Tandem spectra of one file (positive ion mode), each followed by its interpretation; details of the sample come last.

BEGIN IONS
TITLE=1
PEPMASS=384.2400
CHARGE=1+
349.2012 35 C20H29O5+ loss of H2O + NH3
331.1900 29 C20H27O4+ loss of 2 H2O + NH3
209.1172 59 C12H17O3+
183.1017 45 C10H15O3+
165.0912 24 C10H13O2+
127.0753 49 C7H11O2+
109.0649 23 C7H9O+
107.0856 21 C8H11+
99.0441 100 C5H7O2+
95.0856 22 C7H11+
END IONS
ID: Ion C20H34NO6+, likely [M+NH4]+ of C20H30O6; structure open. Confidence 0.92. It comes off at 209 s.

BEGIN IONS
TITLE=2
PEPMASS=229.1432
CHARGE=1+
229.1434 97 C12H21O4+ (precursor)
175.1119 22 C12H15O+ loss of 3 H2O
165.1275 49 C11H17O+ loss of CH2O2 + H2O
157.1013 17 C12H13+ loss of H8O4
147.1169 100 C11H15+ loss of CH6O4
123.1168 24 C9H15+
121.1013 15
119.0856 21 C9H11+
105.0699 19 C8H9+
81.0701 28 C6H9+
END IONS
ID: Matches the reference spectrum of FA 12:2;O2: C12H20O4, ion [M+H]+. Class: fatty acid. It comes off at 210 s.

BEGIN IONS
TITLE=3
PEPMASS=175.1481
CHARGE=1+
175.1482 100 C13H19+ (precursor)
147.1170 12 C11H15+ loss of C2H4
143.0724 11
133.1012 65
119.0856 51 C9H11+ loss of C4H8
117.0384 14
105.0699 21 C8H9+ loss of C5H10
95.0855 15 C7H11+ loss of C6H8
81.0701 17 C6H9+ loss of C7H10
69.0702 13 C5H9+
END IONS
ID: The ion is C13H19+. Confidence 1.00. It comes off at 210 s.

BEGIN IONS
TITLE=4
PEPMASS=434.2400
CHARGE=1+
399.2014 67 C20H31O8+ loss of H2O + NH3
245.1378 22 C12H21O5+
231.1220 20 C11H19O5+
227.1278 37 C12H19O4+
213.1123 100 C11H17O4+
175.0967 26 C8H15O4+
137.0599 19 C8H9O2+
125.0962 24
123.0805 47
83.0857 21 C6H11+
END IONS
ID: Ion C20H36NO9+, likely [M+NH4]+ of C20H32O9; structure open. Confidence 0.97. It comes off at 211 s.

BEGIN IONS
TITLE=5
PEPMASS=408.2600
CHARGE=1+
373.2224 100 C19H33O7+ loss of H2O + NH3
245.1382 66 C12H21O5+
231.1227 52 C11H19O5+
217.1436 58 C11H21O4+
203.1277 53 C10H19O4+
189.1122 44 C9H17O4+
175.0967 55 C8H15O4+
125.0962 63
111.0805 45 C7H11O+
83.0857 65 C6H11+
END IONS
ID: Ion C19H38NO8+, likely [M+NH4]+ of C19H34O8; structure open. Confidence 0.99. It comes off at 212 s.

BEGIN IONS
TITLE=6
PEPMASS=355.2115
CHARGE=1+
355.2117 100 C19H31O6+ (precursor)
189.1124 32 C9H17O4+
175.0967 55 C8H15O4+
139.0754 45 C8H11O2+
127.1118 32 C8H15O+
125.0962 61
111.0805 53 C7H11O+
97.1013 39 C7H13+
83.0857 63 C6H11+
81.0701 33 C6H9+
END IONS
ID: Ion formula probably C19H31O6+. Confidence 0.88. It comes off at 213 s.

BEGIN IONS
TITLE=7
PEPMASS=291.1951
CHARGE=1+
291.1949 100 C18H27O3+ (precursor)
273.1846 47 C18H25O2+ loss of H2O
163.1117 64 C11H15O+
149.0964 32 C10H13O+
145.1013 39 C11H13+
123.0806 38
109.0649 39 C7H9O+
107.0856 49 C8H11+
99.0442 52 C5H7O2+
81.0701 32 C6H9+
END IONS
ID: The ion is C18H27O3+. Confidence 1.00. It comes off at 213 s.

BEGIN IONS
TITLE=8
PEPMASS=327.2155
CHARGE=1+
291.1945 63 C18H27O3+ loss of 2 H2O
249.1849 53 C16H25O2+ loss of C2H6O3
163.1119 100 C11H15O+
155.1067 43 C9H15O2+
125.0961 37
123.0806 36
107.0856 42 C8H11+
99.0442 61 C5H7O2+
95.0856 45 C7H11+
59.0496 36 C3H7O+
END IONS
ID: Formula only (level 4): ion C18H31O5+; adduct uncertain. It comes off at 214 s.

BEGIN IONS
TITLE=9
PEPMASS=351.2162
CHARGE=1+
351.2150 100 C20H31O5+ (precursor)
333.2057 28 C20H29O4+ loss of H2O
293.1743 27 C17H25O4+ loss of C3H6O
209.1172 24 C12H17O3+
183.1017 27 C10H15O3+
167.1070 16 C10H15O2+
125.0963 22
107.0856 17 C8H11+
101.0598 20 C5H9O2+
99.0441 35 C5H7O2+
END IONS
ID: The ion is C20H31O5+. Confidence 1.00. It comes off at 216 s.

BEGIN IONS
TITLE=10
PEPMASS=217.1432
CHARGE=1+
217.1434 75 C11H21O4+ (precursor)
153.1273 54 C10H17O+ loss of CH2O2 + H2O
135.1169 100 C10H15+ loss of CH6O4
107.0855 34 C8H11+
97.1010 27 C7H13+
97.0649 23 C6H9O+
95.0857 37 C7H11+
81.0701 34 C6H9+
71.0494 47 C4H7O+
69.0703 40 C5H9+
END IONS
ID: The ion is C11H21O4+. Confidence 1.00. It comes off at 217 s.

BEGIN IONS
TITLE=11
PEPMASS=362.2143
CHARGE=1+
327.1804 14 C17H27O6+ loss of H2O + NH3
309.1693 8 C17H25O5+ loss of 2 H2O + NH3
249.1848 14 C16H25O2+
203.1278 13 C10H19O4+
163.1118 8 C11H15O+
157.0861 100 C8H13O3+
139.1119 8 C9H15O+
139.0754 16 C8H11O2+
111.0805 38 C7H11O+
97.0649 8 C6H9O+
END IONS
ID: Ion C17H32NO7+, likely [M+NH4]+ of C17H28O7; structure open. Confidence 0.97. It comes off at 217 s.
Structure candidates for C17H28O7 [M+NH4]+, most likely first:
  Monic acid A, CC(=CC(=O)O)CC1OCC(CC2OC2C(C)C(C)O)C(O)C1O: 28%
  something else: 72%

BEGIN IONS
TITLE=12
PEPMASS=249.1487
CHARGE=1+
249.1476 100 C15H21O3+ (precursor)
231.1380 28 C15H19O2+ loss of H2O
189.1272 28 C13H17O+ loss of C2H4O2
161.0959 32 C11H13O+ loss of C4H8O2
121.0649 73 C8H9O+
119.0857 27 C9H11+
111.0806 33 C7H11O+
107.0856 31 C8H11+
95.0857 35 C7H11+
93.0698 31 C7H9+
END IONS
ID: The ion is C15H21O3+. Confidence 1.00. It comes off at 218 s.

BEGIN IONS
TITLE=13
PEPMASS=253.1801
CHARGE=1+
235.1688 83 C15H23O2+ loss of H2O
147.1168 55 C11H15+
133.1012 62
125.0962 79
109.1012 59 C8H13+
109.0649 58 C7H9O+
107.0855 63 C8H11+
95.0856 60 C7H11+
93.0700 67 C7H9+
81.0700 100 C6H9+
END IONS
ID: Ion C15H25O3+, likely [M+H]+ of C15H24O3; structure open. Confidence 0.80. It comes off at 220 s.

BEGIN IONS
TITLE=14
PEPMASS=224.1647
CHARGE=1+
206.1541 28 C13H20NO+ loss of H2O
188.1434 18 C13H18N+ loss of 2 H2O
146.0964 10 C10H12N+ loss of C3H10O2
143.1068 74 C8H15O2+ loss of C5H7N
134.0965 100 C9H12N+ loss of C4H10O2
125.0962 43
113.9638 8
107.0856 22 C8H11+
97.1013 10 C7H13+
71.0494 9 C4H7O+
END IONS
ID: The ion is C13H22NO2+. Confidence 1.00. It comes off at 220 s.

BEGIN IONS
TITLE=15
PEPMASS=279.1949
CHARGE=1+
155.1431 70 C10H19O+
149.0232 61
135.1168 53 C10H15+
119.0855 56 C9H11+
109.0650 61 C7H9O+
107.0857 68 C8H11+
95.0856 100 C7H11+
93.0700 71 C7H9+
81.0701 88 C6H9+
71.0495 75 C4H7O+
END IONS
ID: The ion is C17H27O3+. Confidence 0.99. It comes off at 222 s.

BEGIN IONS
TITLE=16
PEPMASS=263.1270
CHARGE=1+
263.1276 63 C15H19O4+ (precursor)
245.1167 31 C15H17O3+ loss of H2O
221.1171 28 C13H17O3+ loss of C2H2O
217.1224 19 C14H17O2+ loss of CH2O2
203.1069 21 C13H15O2+ loss of C2H4O2
161.0963 14 C11H13O+
149.0598 100 C9H9O2+
148.0883 41 C10H12O+•
147.0806 16 C10H11O+
99.0441 44 C5H7O2+
END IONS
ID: The ion is C15H19O4+. Confidence 1.00. It comes off at 222 s.

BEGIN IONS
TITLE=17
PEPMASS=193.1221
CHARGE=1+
193.1221 60 C12H17O2+ (precursor)
175.1483 55
161.0602 37
147.1168 51 C11H15+ loss of CH2O2
135.1169 72 C10H15+ loss of C2H2O2
133.1012 100
133.0651 34 C9H9O+ loss of C3H8O
119.0855 41 C9H11+ loss of C3H6O2
107.0856 37 C8H11+ loss of C4H6O2
105.0699 58 C8H9+ loss of C4H8O2
END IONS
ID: The ion is C12H17O2+. Confidence 1.00. It comes off at 222 s.

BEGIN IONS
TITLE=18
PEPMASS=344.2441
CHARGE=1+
309.2049 77 C18H29O4+ loss of H2O + NH3
291.1949 62 C18H27O3+ loss of 2 H2O + NH3
227.1642 100 C13H23O3+
223.1329 52
205.1225 37
127.1118 57 C8H15O+
109.1012 40 C8H13+
107.0855 35 C8H11+
99.0441 61 C5H7O2+
59.0496 89 C3H7O+
END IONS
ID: Ion C18H34NO5+, likely [M+NH4]+ of C18H30O5; structure open. Confidence 0.96. It comes off at 223 s.

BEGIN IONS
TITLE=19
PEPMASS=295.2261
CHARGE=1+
277.2158 100 C18H29O2+ loss of H2O
209.1173 51 C12H17O3+ loss of C6H14
125.0962 56
107.0855 50 C8H11+
99.0805 56 C6H11O+
97.1012 50 C7H13+
95.0856 58 C7H11+
93.0700 52 C7H9+
81.0701 56 C6H9+
71.0859 62 C5H11+
END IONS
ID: The ion is C18H31O3+. Confidence 1.00. It comes off at 224 s.

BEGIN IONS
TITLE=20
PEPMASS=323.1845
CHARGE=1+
323.1835 100 C18H27O5+ (precursor)
305.1741 47 C18H25O4+ loss of H2O
259.1689 31 C17H23O2+ loss of CH2O2 + H2O
155.1431 77 C10H19O+
151.0966 37 C6H15O4+
99.0442 36 C5H7O2+
95.0856 58 C7H11+
89.0598 40
81.0701 45 C6H9+
71.0495 62 C4H7O+
END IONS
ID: Ion formula probably C18H27O5+. Confidence 0.79. It comes off at 225 s.

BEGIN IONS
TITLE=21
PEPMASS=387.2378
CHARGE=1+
387.2381 34 C20H35O7+ (precursor)
227.1280 13 C12H19O4+
189.1122 65 C9H17O4+
125.0962 100
107.0856 31 C8H11+
97.1012 97 C7H13+
83.0857 30 C6H11+
79.0545 22 C6H7+
67.0546 13 C5H7+
55.0548 33 C4H7+
END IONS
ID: The ion is C20H35O7+. Confidence 1.00. It comes off at 227 s.

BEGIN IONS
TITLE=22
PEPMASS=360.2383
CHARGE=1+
307.1902 34 C18H27O4+ loss of 2 H2O + NH3
125.0961 50
123.0803 29
109.1012 27 C8H13+
107.0857 35 C8H11+
99.0441 100 C5H7O2+
95.0855 36 C7H11+
93.0698 32 C7H9+
81.0701 27 C6H9+
71.0495 46 C4H7O+
END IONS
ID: Ion C18H34NO6+, likely [M+NH4]+ of C18H30O6; structure open. Confidence 0.98. It comes off at 229 s.

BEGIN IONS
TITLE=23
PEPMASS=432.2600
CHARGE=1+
397.2222 63 C21H33O7+ loss of H2O + NH3
227.1279 27 C12H19O4+
209.1173 100 C12H17O3+
191.1065 44 C12H15O2+
189.1122 28 C9H17O4+
167.1068 37 C10H15O2+
125.0962 26
119.0855 36 C9H11+
101.0598 25 C5H9O2+
81.0701 69 C6H9+
END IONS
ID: Ion C21H38NO8+, likely [M+NH4]+ of C21H34O8; structure open. Confidence 0.99. It comes off at 232 s.

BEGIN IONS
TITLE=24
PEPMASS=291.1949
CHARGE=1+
291.1949 46 C18H27O3+ (precursor)
273.1845 100 C18H25O2+ loss of H2O
245.1897 32 C17H25O+ loss of CH2O2
149.0961 30 C10H13O+
145.1012 37 C11H13+
133.1013 34
123.0804 35
119.0856 38 C9H11+
107.0856 36 C8H11+
95.0856 35 C7H11+
END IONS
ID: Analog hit: FA 18:2;O3 | [M+H-2H2O]+ | delta -2.0157 | -H2. Ion formula C18H27O3+. The scaffold is a hypothesis. It comes off at 235 s.

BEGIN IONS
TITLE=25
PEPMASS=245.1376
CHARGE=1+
245.1380 67 C12H21O5+ (precursor)
189.1122 79 C9H17O4+ loss of C3H4O
171.1015 14 C9H15O3+ loss of C3H6O2
125.0961 100
107.0856 22 C8H11+
97.1013 84 C7H13+
83.0857 29 C6H11+
67.0546 13 C5H7+
57.0340 17 C3H5O+
55.0548 24 C4H7+
END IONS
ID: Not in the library, but it fragments like Diethyl 2-methyl-3-oxosuccinate (CCOC(=O)C(=O)C(C)C(=O)OCC) offset by +42.0470 = +C3H6. That gives C12H20O5 ([M+H]+). The scaffold is a hypothesis. It comes off at 235 s.

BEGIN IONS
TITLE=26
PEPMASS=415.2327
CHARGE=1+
415.2324 33 C21H35O8+ (precursor)
227.1279 39 C12H19O4+
189.1121 63 C9H17O4+
171.1015 13 C9H15O3+
135.0804 9
125.0961 100
107.0855 21 C8H11+
97.1012 85 C7H13+
83.0857 26 C6H11+
55.0547 19 C4H7+
END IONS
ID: The ion is C21H35O8+. Confidence 0.94. It comes off at 236 s.

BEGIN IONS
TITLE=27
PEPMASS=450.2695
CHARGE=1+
415.2327 31 C21H35O8+ loss of H2O + NH3
397.2221 13 C21H33O7+ loss of 2 H2O + NH3
245.1383 100 C12H21O5+
227.1279 79 C12H19O4+
189.1121 59 C9H17O4+
171.1016 15 C9H15O3+
125.0961 54
107.0855 10 C8H11+
97.1012 32 C7H13+
83.0856 8 C6H11+
END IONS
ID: Ion formula probably C21H40NO9+. It comes off at 237 s.

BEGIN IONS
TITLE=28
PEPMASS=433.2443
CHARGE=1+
415.2328 31 C21H35O8+ loss of H2O
397.2222 15 C21H33O7+ loss of 2 H2O
245.1383 100 C12H21O5+
227.1279 97 C12H19O4+
189.1121 90 C9H17O4+
171.1015 18 C9H15O3+
125.0961 90
107.0855 17 C8H11+
97.1012 60 C7H13+
83.0857 17 C6H11+
END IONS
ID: Ion formula probably C21H37O9+. It comes off at 237 s.

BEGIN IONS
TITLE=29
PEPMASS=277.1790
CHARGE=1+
277.1795 100 C17H25O3+ (precursor)
245.0697 17
236.0988 37
231.1744 50 C16H23O+ loss of CH2O2
213.1639 21 C16H21+ loss of CH2O2 + H2O
125.0961 16
123.0805 40
121.1012 31
109.0648 22 C7H9O+
95.0855 16 C7H11+
END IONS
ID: The ion is C17H25O3+. Confidence 1.00. It comes off at 238 s.
Structure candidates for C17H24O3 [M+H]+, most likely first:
  13-Keto-8(14)-Podocarpen-18-oic acid, CC1(C(=O)O)CCCC2(C)C3CCC(=O)C=C3CCC12: 44%
  something else: 56%

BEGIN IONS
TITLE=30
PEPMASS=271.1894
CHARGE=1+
271.1878 100 C15H27O4+ (precursor)
217.1953 14
109.1012 17 C8H13+
97.1012 21 C7H13+
95.0855 27 C7H11+
93.0700 20 C7H9+
83.0857 18 C6H11+
81.0701 21 C6H9+
69.0703 23 C5H9+
59.0496 46
END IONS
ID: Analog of Nephrosteranic acid (CCCCCCCCCCCC1OC(=O)C(C)C1C(=O)O); mass difference -28.0313, -C2H4. Ion C15H27O4+, neutral C15H26O4. The formula is firmer than the structure. It comes off at 238 s.

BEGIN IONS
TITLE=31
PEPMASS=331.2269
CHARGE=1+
331.2269 100 C21H31O3+ (precursor)
313.2155 17 C21H29O2+ loss of H2O
203.1067 100 C13H15O2+
175.1118 10 C12H15O+
159.1169 13 C12H15+
121.1012 10
107.0856 9 C8H11+
95.0855 15 C7H11+
81.0701 24 C6H9+
59.0496 9 C3H7O+
END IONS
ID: The ion is C21H31O3+. Confidence 1.00. It comes off at 239 s.

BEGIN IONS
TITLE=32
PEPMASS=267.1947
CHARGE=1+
249.1848 70 C16H25O2+ loss of H2O
212.1065 52
209.1175 57 C12H17O3+ loss of C4H10
203.0830 52
121.1013 53
107.0856 62 C8H11+
99.0442 65 C5H7O2+
95.0857 66 C7H11+
81.0701 57 C6H9+
59.0496 100 C3H7O+
END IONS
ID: Ion C16H27O3+, likely [M+H]+ of C16H26O3; structure open. Confidence 0.91. It comes off at 239 s.

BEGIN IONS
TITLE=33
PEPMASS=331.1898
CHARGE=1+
331.1899 99 C20H27O4+ (precursor)
313.2158 13
285.1846 14 C19H25O2+ loss of CH2O2
203.1067 100 C13H15O2+
159.1168 16 C12H15+
121.1012 12
107.0855 10 C8H11+
95.0855 15 C7H11+
83.0857 10 C6H11+
81.0701 23 C6H9+
END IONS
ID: The ion is C20H27O4+. Class: Prenol lipids. Confidence 1.00. It comes off at 240 s.

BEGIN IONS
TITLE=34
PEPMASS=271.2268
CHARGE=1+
235.2058 58 C16H27O+ loss of 2 H2O
217.1952 80 C16H25+ loss of 3 H2O
135.1169 42 C10H15+
111.1169 46
109.1013 52 C8H13+
97.1013 89 C7H13+
95.0856 81 C7H11+
83.0857 73 C6H11+
81.0701 73 C6H9+
69.0703 100 C5H9+
END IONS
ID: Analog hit: Nephrosteranic acid | CCCCCCCCCCCC1OC(=O)C(C)C1C(=O)O | [M+H]+ | delta -27.9949 | -CO. That gives C16H30O3 ([M+H]+). The scaffold is a hypothesis. It comes off at 240 s.

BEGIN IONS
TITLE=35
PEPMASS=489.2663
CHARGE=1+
471.2589 28 C24H39O9+ loss of H2O
245.1383 70 C12H21O5+
227.1280 100 C12H19O4+
189.1123 29 C9H17O4+
163.1119 22 C11H15O+
139.1117 15 C9H15O+
125.0962 41
121.1013 25
107.0855 16 C8H11+
97.1013 21 C7H13+
END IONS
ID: The ion is C24H41O10+. Confidence 0.98. It comes off at 241 s.

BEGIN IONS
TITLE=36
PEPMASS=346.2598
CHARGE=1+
311.2208 26 C18H31O4+ loss of H2O + NH3
293.2105 100 C18H29O3+ loss of 2 H2O + NH3
211.1328 72
193.1223 41
157.1223 33 C9H17O2+
109.1012 28 C8H13+
99.0804 23 C6H11O+
95.0855 27 C7H11+
83.0857 26 C6H11+
81.0701 25 C6H9+
END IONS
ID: Ion C18H36NO5+, likely [M+NH4]+ of C18H32O5; structure open. Confidence 0.99. It comes off at 242 s.

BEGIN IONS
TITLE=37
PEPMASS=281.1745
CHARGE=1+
263.1988 57
263.1649 58 C16H23O3+ loss of H2O
135.1168 56 C10H15+
125.0960 66
123.0804 55
121.1012 55
109.1012 74 C8H13+
107.0856 71 C8H11+
95.0854 100 C7H11+
81.0700 77 C6H9+
END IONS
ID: The ion is C16H25O4+. Confidence 0.98. It comes off at 243 s.

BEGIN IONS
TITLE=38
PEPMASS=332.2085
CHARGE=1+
189.1122 100 C9H17O4+
171.1018 15 C9H15O3+
127.0754 80 C7H11O2+
125.0962 24
113.0961 13 C7H13O+
109.0649 19 C7H9O+
97.1012 13 C7H13+
95.0856 14 C7H11+
85.0650 22 C5H9O+
81.0701 27 C6H9+
END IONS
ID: Ion C16H30NO6+, likely [M+NH4]+ of C16H26O6; structure open. Confidence 0.93. It comes off at 243 s.

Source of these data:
Source: Homo sapiens
Instrument: Q Exactive
Method: C18 positive ESI, Q Exactive
Clinical group: healthy
Material: vagina
Extract: ethanol-water (9:1)
Data set: Amerindians UrbanizationGradient
Tags: feces, urine, skin, urban
